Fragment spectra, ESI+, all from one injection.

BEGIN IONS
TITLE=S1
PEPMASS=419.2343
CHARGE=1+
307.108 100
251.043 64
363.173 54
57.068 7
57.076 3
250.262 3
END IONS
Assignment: Ion formula C24H36O4P+; adduct and structure open. Likely class: Organic phosphoric acids and derivatives. Possibly formed in the source. Confidence 0.99. Retention 24 s.
Peaks: 307.108 = C16H20O4P+; 363.173 = C20H28O4P+ (loss of C4H8)

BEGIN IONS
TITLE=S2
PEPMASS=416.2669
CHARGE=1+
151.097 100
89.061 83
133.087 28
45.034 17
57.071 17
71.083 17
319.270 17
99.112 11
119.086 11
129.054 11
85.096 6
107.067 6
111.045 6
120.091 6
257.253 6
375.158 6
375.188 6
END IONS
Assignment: Ion formula C18H42NO7S+; adduct and structure open. Confidence 0.97. Retention 25 s.
Peaks: 45.034 = C2H5O+; 57.071 = C4H9+; 111.045 = C6H7O2+; 119.086 = C9H11+; 129.054 = C6H9O3+; 151.097 = C6H15O4+

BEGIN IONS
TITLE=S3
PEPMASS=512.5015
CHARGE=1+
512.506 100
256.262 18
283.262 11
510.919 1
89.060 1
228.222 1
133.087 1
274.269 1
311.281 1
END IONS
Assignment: Ion formula C32H66NO3+; adduct and structure open. Confidence 0.99. Retention 29 s.
Peaks: 256.262 = C16H34NO+; 283.262 = C18H35O2+; 512.506 = C32H66NO3+ precursor

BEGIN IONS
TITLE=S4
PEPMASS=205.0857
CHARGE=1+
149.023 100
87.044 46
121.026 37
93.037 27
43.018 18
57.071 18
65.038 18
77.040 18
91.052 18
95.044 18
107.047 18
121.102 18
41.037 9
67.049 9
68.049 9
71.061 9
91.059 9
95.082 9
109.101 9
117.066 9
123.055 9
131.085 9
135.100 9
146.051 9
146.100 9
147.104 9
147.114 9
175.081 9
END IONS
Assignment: Ion formula C12H13O3+; adduct and structure open. Confidence 0.97. Retention 30 s.
Possible structures for C12H14O4 [M+H-H2O]+ (probability): 20% Monobutyl phthalate, CCCCOC(=O)c1ccccc1C(=O)O; 80% something else
Peaks: 41.037 = C3H5+; 43.018 = C2H3O+; 57.071 = C4H9+; 65.038 = C5H5+; 87.044 = C4H7O2+; 121.102 = C9H13+ (loss of C3O3); 131.085 = C10H11+ (loss of C2H2O3); 149.023 = C8H5O3+ (loss of C4H8)

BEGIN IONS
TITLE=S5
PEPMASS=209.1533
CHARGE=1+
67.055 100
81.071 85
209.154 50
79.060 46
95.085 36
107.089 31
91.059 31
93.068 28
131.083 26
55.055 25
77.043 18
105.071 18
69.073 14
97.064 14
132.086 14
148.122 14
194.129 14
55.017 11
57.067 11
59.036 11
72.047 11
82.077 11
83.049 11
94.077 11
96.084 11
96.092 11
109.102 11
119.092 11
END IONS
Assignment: Ion formula C13H21O2+; adduct and structure open. Confidence 0.96. Retention 31 s.
Peaks: 55.017 = C3H3O+; 55.055 = C4H7+; 67.055 = C5H7+; 81.071 = C6H9+; 83.049 = C5H7O+; 95.085 = C7H11+; 97.064 = C6H9O+; 109.102 = C8H13+; 209.154 = C13H21O2+ precursor

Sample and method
Species: Homo sapiens
MS platform: ABI Sciex 6600 TripleTOF
Study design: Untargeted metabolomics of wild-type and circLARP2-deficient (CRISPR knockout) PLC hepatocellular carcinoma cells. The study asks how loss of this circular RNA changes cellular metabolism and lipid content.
Genotype: circLARP2 knockout
Material: Cultured cells
Strain: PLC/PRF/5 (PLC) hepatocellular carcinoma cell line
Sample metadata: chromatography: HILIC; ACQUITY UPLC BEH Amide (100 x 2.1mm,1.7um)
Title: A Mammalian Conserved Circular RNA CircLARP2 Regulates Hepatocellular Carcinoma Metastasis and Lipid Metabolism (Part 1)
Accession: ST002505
